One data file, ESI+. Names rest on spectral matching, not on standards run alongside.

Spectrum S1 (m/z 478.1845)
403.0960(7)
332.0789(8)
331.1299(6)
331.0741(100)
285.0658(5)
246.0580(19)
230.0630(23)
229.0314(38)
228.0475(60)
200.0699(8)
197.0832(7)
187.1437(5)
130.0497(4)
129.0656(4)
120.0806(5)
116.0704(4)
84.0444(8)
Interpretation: Ion C19H32N3O9S+, likely [M+H]+ of C19H31N3O9S; structure open. Likely class: Carboxylic acids and derivatives. It comes off at 187 s.
Peaks:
m/z 84.0444 C4H6NO+
m/z 116.0704 C5H10NO2+
m/z 120.0806 C8H10N+
m/z 129.0656 C5H9N2O2+
m/z 130.0497 C5H8NO3+
m/z 187.1437 C9H19N2O2+
m/z 228.0475 C13H10NOS+
m/z 229.0314 C13H9O2S+
m/z 230.0630 C13H12NOS+
m/z 246.0580 C13H12NO2S+
m/z 331.0741 C16H15N2O4S+
Structure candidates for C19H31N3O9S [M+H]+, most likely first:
CCCCCC(=O)CC(SCC(NC(=O)CCC(N)C(=O)O)C(=O)NCC(=O)O)C(=O)O (in silico), p=6%
CCCCCC(=O)C(CC(=O)O)SCC(NC(=O)CCC(N)C(=O)O)C(=O)NCC(=O)O (in silico), p=4%
none of these, p=90%

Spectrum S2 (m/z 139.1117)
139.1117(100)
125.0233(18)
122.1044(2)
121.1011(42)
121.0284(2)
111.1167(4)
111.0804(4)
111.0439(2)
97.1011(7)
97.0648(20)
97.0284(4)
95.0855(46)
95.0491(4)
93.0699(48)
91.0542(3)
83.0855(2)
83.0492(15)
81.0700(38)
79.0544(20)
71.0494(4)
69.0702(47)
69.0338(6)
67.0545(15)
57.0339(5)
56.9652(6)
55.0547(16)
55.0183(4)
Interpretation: The ion is C9H15O+. It comes off at 200 s.
Peaks:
m/z 55.0183 C3H3O+ (loss of C6H12)
m/z 55.0547 C4H7+ (loss of C5H8O)
m/z 57.0339 C3H5O+ (loss of C6H10)
m/z 67.0545 C5H7+ (loss of C4H8O)
m/z 69.0338 C4H5O+ (loss of C5H10)
m/z 69.0702 C5H9+ (loss of C4H6O)
m/z 71.0494 C4H7O+ (loss of C5H8)
m/z 79.0544 C6H7+ (loss of C3H8O)
m/z 81.0700 C6H9+ (loss of C3H6O)
m/z 83.0492 C5H7O+ (loss of C4H8)
m/z 83.0855 C6H11+ (loss of C3H4O)
m/z 91.0542 C7H7+ (loss of C2H8O)
m/z 93.0699 C7H9+ (loss of C2H6O)
m/z 95.0491 C6H7O+ (loss of C3H8)
m/z 95.0855 C7H11+ (loss of C2H4O)
m/z 97.0648 C6H9O+ (loss of C3H6)
m/z 97.1011 C7H13+ (loss of C2H2O)
m/z 111.0804 C7H11O+ (loss of C2H4)
m/z 111.1167 C8H15+ (loss of CO)
m/z 121.1011 C9H13+ (loss of H2O)
m/z 139.1117 precursor

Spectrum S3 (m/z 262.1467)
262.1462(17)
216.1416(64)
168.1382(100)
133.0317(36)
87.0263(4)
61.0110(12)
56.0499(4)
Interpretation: Ion C12H24NO3S+, likely [M+H]+ of C12H23NO3S; structure open. Likely class: Carboxylic acids and derivatives. It comes off at 184 s.
Peaks:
m/z 56.0499 C3H6N+
m/z 61.0110 C2H5S+
m/z 87.0263 C4H7S+
m/z 133.0317 C5H9O2S+
m/z 168.1382 C10H18NO+ (loss of C2H6O2S)
m/z 216.1416 C11H22NOS+ (loss of CH2O2)
m/z 262.1462 precursor
Structure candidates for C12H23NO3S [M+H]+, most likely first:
CCCCCC(=O)CNC(CCSC)C(=O)O (in silico), p=21%
none of these, p=79%

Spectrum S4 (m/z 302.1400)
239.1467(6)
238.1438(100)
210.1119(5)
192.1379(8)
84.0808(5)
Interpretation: Not annotated. It comes off at 198 s.

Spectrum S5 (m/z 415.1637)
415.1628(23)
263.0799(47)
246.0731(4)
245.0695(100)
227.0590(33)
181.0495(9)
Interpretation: Unassigned. It comes off at 196 s.

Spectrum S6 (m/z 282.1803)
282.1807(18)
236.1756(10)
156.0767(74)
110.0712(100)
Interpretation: [M+H]+ of C14H23N3O3; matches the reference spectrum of CCCCCCCC(=O)NC(Cc1c[nH]cn1)C(=O)O. Ambiguous: His-C8:0 (CCCCCCCC(=O)NC(Cc1ncc[nH]1)C(=O)O) fits too. It comes off at 190 s.
Peaks:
m/z 110.0712 C5H8N3+
m/z 156.0767 C6H10N3O2+
m/z 236.1756 C13H22N3O+ (loss of CH2O2)
m/z 282.1807 precursor

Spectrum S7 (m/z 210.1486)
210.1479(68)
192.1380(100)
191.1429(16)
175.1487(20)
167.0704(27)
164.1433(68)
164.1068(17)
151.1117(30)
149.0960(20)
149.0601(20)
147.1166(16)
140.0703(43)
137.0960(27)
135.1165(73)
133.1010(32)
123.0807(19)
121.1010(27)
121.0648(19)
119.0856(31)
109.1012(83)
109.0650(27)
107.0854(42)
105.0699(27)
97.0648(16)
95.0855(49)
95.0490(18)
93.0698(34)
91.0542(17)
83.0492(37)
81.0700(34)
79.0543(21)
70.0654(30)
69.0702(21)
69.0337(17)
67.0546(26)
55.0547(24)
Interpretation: Ion formula probably C12H20NO2+. This ion alone may not settle the call. It comes off at 195 s.
Peaks:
m/z 55.0547 C4H7+
m/z 67.0546 C5H7+
m/z 69.0337 C4H5O+
m/z 69.0702 C5H9+
m/z 70.0654 C4H8N+
m/z 79.0543 C6H7+
m/z 81.0700 C6H9+
m/z 83.0492 C5H7O+
m/z 91.0542 C7H7+
m/z 93.0698 C7H9+
m/z 95.0490 C6H7O+
m/z 95.0855 C7H11+
m/z 97.0648 C6H9O+
m/z 105.0699 C8H9+
m/z 107.0854 C8H11+
m/z 109.0650 C7H9O+
m/z 109.1012 C8H13+
m/z 119.0856 C9H11+ (loss of C3H9NO2)
m/z 121.0648 C8H9O+ (loss of C4H11NO)
m/z 121.1010 C9H13+ (loss of C3H7NO2)
m/z 123.0807 C8H11O+ (loss of C4H9NO)
m/z 133.1010 C10H13+ (loss of C2H7NO2)
m/z 135.1165 C10H15+ (loss of C2H5NO2)
m/z 137.0960 C9H13O+ (loss of C3H7NO)
m/z 140.0703 C7H10NO2+ (loss of C5H10)
m/z 147.1166 C11H15+ (loss of CH5NO2)
m/z 149.0960 C10H13O+ (loss of C2H7NO)
m/z 151.1117 C10H15O+ (loss of C2H5NO)
m/z 164.1068 C10H14NO+ (loss of C2H6O)
m/z 164.1433 C11H18N+ (loss of CH2O2)
m/z 192.1380 C12H18NO+ (loss of H2O)
m/z 210.1479 precursor

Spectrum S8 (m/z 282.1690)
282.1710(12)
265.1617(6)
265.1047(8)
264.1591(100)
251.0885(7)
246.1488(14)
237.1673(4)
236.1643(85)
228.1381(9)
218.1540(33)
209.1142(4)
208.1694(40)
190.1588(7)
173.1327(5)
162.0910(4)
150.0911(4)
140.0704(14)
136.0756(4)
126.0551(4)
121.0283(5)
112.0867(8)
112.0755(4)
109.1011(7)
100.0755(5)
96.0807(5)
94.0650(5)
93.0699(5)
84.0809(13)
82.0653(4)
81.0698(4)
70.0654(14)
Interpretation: Ion C15H24NO4+, likely [M+H]+ of C15H23NO4; structure open. It comes off at 184 s.
Peaks:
m/z 70.0654 C4H8N+
m/z 81.0698 C6H9+
m/z 82.0653 C5H8N+
m/z 84.0809 C5H10N+
m/z 93.0699 C7H9+
m/z 94.0650 C6H8N+
m/z 96.0807 C6H10N+
m/z 100.0755 C5H10NO+
m/z 109.1011 C8H13+
m/z 112.0755 C6H10NO+
m/z 121.0283 C7H5O2+
m/z 126.0551 C6H8NO2+
m/z 136.0756 C8H10NO+
m/z 140.0704 C7H10NO2+
m/z 150.0911 C9H12NO+
m/z 162.0910 C10H12NO+
m/z 173.1327 C13H17+
m/z 190.1588 C13H20N+ (loss of C2H4O4)
m/z 208.1694 C13H22NO+ (loss of C2H2O3)
m/z 218.1540 C14H20NO+ (loss of CH2O2 + H2O)
m/z 228.1381 C15H18NO+ (loss of 3 H2O)
m/z 236.1643 C14H22NO2+ (loss of CH2O2)
m/z 246.1488 C15H20NO2+ (loss of 2 H2O)
m/z 264.1591 C15H22NO3+ (loss of H2O)
m/z 282.1710 precursor
Structure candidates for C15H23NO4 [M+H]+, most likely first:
Myxofacycline C, CC(C)CCCCC(=O)c1cc(CCCC(=O)O)no1, p=9%
CCC1C(=O)NC(C=O)(C(O)C2C=CCCC2)C1(C)O, p=7%
Dainic Acid A, CC(C)=CCC=C(C)C1CNC(C(=O)O)C1CC(=O)O, p=6%
CC12OC(=O)C1(CC1CCCCC1)NC(=O)C2CCO (in silico), p=4%
CC=CCCCCC(O)C12NC(=O)C(C)C1(C)OC2=O, p=4%
none of these, p=70%

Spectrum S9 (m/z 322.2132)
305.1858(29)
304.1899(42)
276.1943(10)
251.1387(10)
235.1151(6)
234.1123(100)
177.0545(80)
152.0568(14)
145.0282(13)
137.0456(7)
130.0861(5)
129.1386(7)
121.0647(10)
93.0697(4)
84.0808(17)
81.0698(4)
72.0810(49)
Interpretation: No annotation. It comes off at 185 s.

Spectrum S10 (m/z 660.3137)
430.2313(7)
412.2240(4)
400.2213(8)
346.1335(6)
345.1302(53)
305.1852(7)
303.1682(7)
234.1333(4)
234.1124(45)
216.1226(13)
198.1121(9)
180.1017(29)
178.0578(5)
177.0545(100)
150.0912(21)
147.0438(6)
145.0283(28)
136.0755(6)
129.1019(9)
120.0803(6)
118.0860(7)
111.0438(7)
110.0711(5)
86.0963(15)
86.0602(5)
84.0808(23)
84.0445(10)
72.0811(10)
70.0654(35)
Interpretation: Ion C33H46N3O11+, likely [M+H]+ of C33H45N3O11; structure open. It comes off at 185 s.
Peaks:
m/z 70.0654 C4H8N+
m/z 72.0811 C4H10N+
m/z 84.0445 C4H6NO+
m/z 84.0808 C5H10N+
m/z 86.0602 C4H8NO+
m/z 86.0963 C5H12N+
m/z 110.0711 C5H8N3+
m/z 111.0438 C6H7O2+
m/z 118.0860 C5H12NO2+
m/z 120.0803 C8H10N+
m/z 129.1019 C6H13N2O+
m/z 136.0755 C8H10NO+
m/z 145.0283 C9H5O2+
m/z 147.0438 C9H7O2+
m/z 150.0912 C9H12NO+
m/z 177.0545 C10H9O3+
m/z 180.1017 C10H14NO2+
m/z 198.1121 C10H16NO3+
m/z 216.1226 C10H18NO4+
m/z 234.1124 C13H16NO3+
m/z 234.1333 C10H20NO5+
m/z 305.1852 C17H25N2O3+
m/z 345.1302 C14H21N2O8+
m/z 400.2213 C22H30N3O4+

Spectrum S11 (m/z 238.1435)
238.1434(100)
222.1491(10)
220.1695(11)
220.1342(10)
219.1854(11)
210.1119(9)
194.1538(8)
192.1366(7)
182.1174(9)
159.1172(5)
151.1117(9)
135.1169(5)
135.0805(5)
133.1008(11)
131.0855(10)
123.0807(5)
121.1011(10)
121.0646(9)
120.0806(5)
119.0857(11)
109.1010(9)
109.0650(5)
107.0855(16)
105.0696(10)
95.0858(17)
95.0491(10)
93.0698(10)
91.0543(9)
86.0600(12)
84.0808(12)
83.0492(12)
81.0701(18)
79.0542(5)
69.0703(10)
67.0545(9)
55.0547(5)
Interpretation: The ion is C13H20NO3+. It comes off at 198 s.
Peaks:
m/z 55.0547 C4H7+
m/z 67.0545 C5H7+
m/z 69.0703 C5H9+
m/z 79.0542 C6H7+
m/z 81.0701 C6H9+
m/z 83.0492 C5H7O+
m/z 84.0808 C5H10N+
m/z 86.0600 C4H8NO+
m/z 91.0543 C7H7+
m/z 93.0698 C7H9+
m/z 95.0491 C6H7O+
m/z 95.0858 C7H11+
m/z 105.0696 C8H9+
m/z 107.0855 C8H11+
m/z 109.0650 C7H9O+
m/z 109.1010 C8H13+
m/z 119.0857 C9H11+
m/z 120.0806 C8H10N+
m/z 121.0646 C8H9O+
m/z 121.1011 C9H13+
m/z 123.0807 C8H11O+
m/z 131.0855 C10H11+
m/z 133.1008 C10H13+
m/z 135.0805 C9H11O+
m/z 135.1169 C10H15+
m/z 151.1117 C10H15O+ (loss of C3H5NO2)
m/z 159.1172 C12H15+ (loss of CH5NO3)
m/z 182.1174 C10H16NO2+ (loss of C3H4O)
m/z 194.1538 C12H20NO+ (loss of CO2)
m/z 210.1119 C11H16NO3+ (loss of C2H4)
m/z 238.1434 precursor

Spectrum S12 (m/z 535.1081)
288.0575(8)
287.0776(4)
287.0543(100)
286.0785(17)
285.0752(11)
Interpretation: The ion is C24H23O14+. It comes off at 190 s.
Peaks:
m/z 285.0752 C16H13O5+
m/z 287.0543 C15H11O6+

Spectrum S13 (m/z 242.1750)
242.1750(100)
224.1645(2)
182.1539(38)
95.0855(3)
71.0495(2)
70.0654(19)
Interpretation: Ion C13H24NO3+, likely [M+H]+ of C13H23NO3; structure open. It comes off at 202 s.
Peaks:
m/z 70.0654 C4H8N+
m/z 71.0495 C4H7O+
m/z 95.0855 C7H11+
m/z 182.1539 C11H20NO+ (loss of C2H4O2)
m/z 224.1645 C13H22NO2+ (loss of H2O)
m/z 242.1750 precursor

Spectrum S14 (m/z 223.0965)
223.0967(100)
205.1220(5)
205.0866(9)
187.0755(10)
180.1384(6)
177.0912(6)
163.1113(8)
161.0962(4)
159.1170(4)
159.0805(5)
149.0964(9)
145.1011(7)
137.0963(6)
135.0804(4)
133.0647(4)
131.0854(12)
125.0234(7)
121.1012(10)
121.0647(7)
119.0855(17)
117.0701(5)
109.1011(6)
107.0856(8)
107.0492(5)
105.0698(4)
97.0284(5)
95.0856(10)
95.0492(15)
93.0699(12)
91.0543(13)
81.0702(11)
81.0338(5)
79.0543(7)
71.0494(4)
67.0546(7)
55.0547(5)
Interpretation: Precursor ion composition C12H15O4+; no structure assigned. It comes off at 201 s.
Peaks:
m/z 55.0547 C4H7+
m/z 67.0546 C5H7+
m/z 71.0494 C4H7O+
m/z 79.0543 C6H7+
m/z 81.0338 C5H5O+
m/z 81.0702 C6H9+
m/z 91.0543 C7H7+
m/z 93.0699 C7H9+
m/z 95.0492 C6H7O+
m/z 95.0856 C7H11+
m/z 97.0284 C5H5O2+
m/z 105.0698 C8H9+
m/z 107.0492 C7H7O+
m/z 107.0856 C8H11+
m/z 109.1011 C8H13+
m/z 117.0701 C9H9+
m/z 119.0855 C9H11+
m/z 121.0647 C8H9O+
m/z 121.1012 C9H13+
m/z 125.0234 C6H5O3+ (loss of C6H10O)
m/z 131.0854 C10H11+ (loss of C2H4O4)
m/z 133.0647 C9H9O+ (loss of C3H6O3)
m/z 135.0804 C9H11O+ (loss of C3H4O3)
m/z 137.0963 C9H13O+ (loss of C3H2O3)
m/z 145.1011 C11H13+ (loss of CH2O4)
m/z 149.0964 C10H13O+ (loss of C2H2O3)
m/z 159.0805 C11H11O+ (loss of CH2O2 + H2O)
m/z 161.0962 C11H13O+ (loss of CH2O3)
m/z 177.0912 C11H13O2+ (loss of CH2O2)
m/z 187.0755 C12H11O2+ (loss of 2 H2O)
m/z 205.0866 C12H13O3+ (loss of H2O)
m/z 223.0967 precursor

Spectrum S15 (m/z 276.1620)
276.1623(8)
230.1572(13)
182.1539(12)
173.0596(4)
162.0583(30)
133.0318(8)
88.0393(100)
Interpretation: Level 4: C13H26NO3S+. It comes off at 196 s.
Peaks:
m/z 88.0393 C3H6NO2+
m/z 133.0318 C5H9O2S+
m/z 162.0583 C6H12NO2S+
m/z 182.1539 C11H20NO+ (loss of C2H6O2S)
m/z 230.1572 C12H24NOS+ (loss of CH2O2)
m/z 276.1623 precursor

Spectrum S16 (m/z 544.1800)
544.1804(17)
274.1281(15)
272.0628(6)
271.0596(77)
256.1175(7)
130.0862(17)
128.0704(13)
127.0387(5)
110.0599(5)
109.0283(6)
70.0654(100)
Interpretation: The ion is C27H30NO11+. It comes off at 186 s.
Peaks:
m/z 70.0654 C4H8N+
m/z 109.0283 C6H5O2+
m/z 110.0599 C6H8NO+
m/z 127.0387 C6H7O3+
m/z 128.0704 C6H10NO2+
m/z 130.0862 C6H12NO2+
m/z 256.1175 C12H18NO5+
m/z 271.0596 C15H11O5+
m/z 274.1281 C12H20NO6+
m/z 544.1804 precursor

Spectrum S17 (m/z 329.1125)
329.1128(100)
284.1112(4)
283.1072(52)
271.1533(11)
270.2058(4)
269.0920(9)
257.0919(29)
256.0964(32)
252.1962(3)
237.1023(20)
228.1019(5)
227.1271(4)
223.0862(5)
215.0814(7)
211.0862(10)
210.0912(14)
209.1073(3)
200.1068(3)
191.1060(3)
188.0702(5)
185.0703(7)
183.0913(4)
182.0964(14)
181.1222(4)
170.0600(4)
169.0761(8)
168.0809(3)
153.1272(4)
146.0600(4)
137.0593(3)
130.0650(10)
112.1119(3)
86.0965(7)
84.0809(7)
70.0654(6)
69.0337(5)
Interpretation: Ion C17H17N2O5+, likely [M+H]+ of C17H16N2O5; structure open. It comes off at 183 s.
Peaks:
m/z 69.0337 C4H5O+
m/z 70.0654 C4H8N+
m/z 84.0809 C5H10N+
m/z 130.0650 C9H8N+
m/z 137.0593 C8H9O2+
m/z 146.0600 C9H8NO+
m/z 168.0809 C12H10N+
m/z 169.0761 C11H9N2+
m/z 170.0600 C11H8NO+
m/z 182.0964 C13H12N+
m/z 183.0913 C12H11N2+
m/z 185.0703 C11H9N2O+
m/z 188.0702 C11H10NO2+
m/z 200.1068 C13H14NO+
m/z 209.1073 C14H13N2+
m/z 210.0912 C14H12NO+
m/z 211.0862 C13H11N2O+
m/z 215.0814 C12H11N2O2+
m/z 223.0862 C14H11N2O+
m/z 228.1019 C14H14NO2+
m/z 237.1023 C15H13N2O+ (loss of C2H4O4)
m/z 256.0964 C15H14NO3+ (loss of C2H3NO2)
m/z 257.0919 C14H13N2O3+ (loss of C3H4O2)
m/z 269.0920 C15H13N2O3+ (loss of C2H4O2)
m/z 283.1072 C16H15N2O3+ (loss of CH2O2)
m/z 329.1128 precursor

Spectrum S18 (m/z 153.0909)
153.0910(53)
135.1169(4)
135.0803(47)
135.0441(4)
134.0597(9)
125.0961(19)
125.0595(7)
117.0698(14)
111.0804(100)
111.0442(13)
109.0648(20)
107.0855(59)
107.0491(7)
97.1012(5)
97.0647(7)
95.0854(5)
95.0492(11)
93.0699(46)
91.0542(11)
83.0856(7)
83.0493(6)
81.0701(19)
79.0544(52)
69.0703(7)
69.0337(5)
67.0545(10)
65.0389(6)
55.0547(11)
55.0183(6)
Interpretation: The ion is C9H13O2+. It comes off at 197 s.
Peaks:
m/z 55.0183 C3H3O+ (loss of C6H10O)
m/z 55.0547 C4H7+ (loss of C5H6O2)
m/z 65.0389 C5H5+ (loss of C4H8O2)
m/z 67.0545 C5H7+ (loss of C4H6O2)
m/z 69.0337 C4H5O+ (loss of C5H8O)
m/z 69.0703 C5H9+ (loss of C4H4O2)
m/z 79.0544 C6H7+ (loss of C3H6O2)
m/z 81.0701 C6H9+ (loss of C3H4O2)
m/z 83.0493 C5H7O+ (loss of C4H6O)
m/z 83.0856 C6H11+ (loss of C3H2O2)
m/z 91.0542 C7H7+ (loss of C2H6O2)
m/z 93.0699 C7H9+ (loss of C2H4O2)
m/z 95.0492 C6H7O+ (loss of C3H6O)
m/z 95.0854 C7H11+ (loss of C2H2O2)
m/z 97.0647 C6H9O+ (loss of C3H4O)
m/z 97.1012 C7H13+ (loss of C2O2)
m/z 107.0491 C7H7O+ (loss of C2H6O)
m/z 107.0855 C8H11+ (loss of CH2O2)
m/z 109.0648 C7H9O+ (loss of C2H4O)
m/z 111.0442 C6H7O2+ (loss of C3H6)
m/z 111.0804 C7H11O+ (loss of C2H2O)
m/z 117.0698 C9H9+ (loss of 2 H2O)
m/z 125.0595 C7H9O2+ (loss of C2H4)
m/z 125.0961 C8H13O+ (loss of CO)
m/z 135.0803 C9H11O+ (loss of H2O)
m/z 153.0910 precursor

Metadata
Source given for the study: C57BL/6N
Acquired on: Q Exactive
Study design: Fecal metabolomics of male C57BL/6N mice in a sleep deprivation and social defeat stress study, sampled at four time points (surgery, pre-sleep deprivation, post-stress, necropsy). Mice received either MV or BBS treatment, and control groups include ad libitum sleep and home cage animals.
Sample metadata: material: control food; method: C18 reverse phase, positive mode, Q Exactive; extract: methanol-water (1:1); time: pre sleep deprivation; latitude and longitude as deposited: 42.06 N, 87.67 W
Study: ONR Primary - Stool
MassIVE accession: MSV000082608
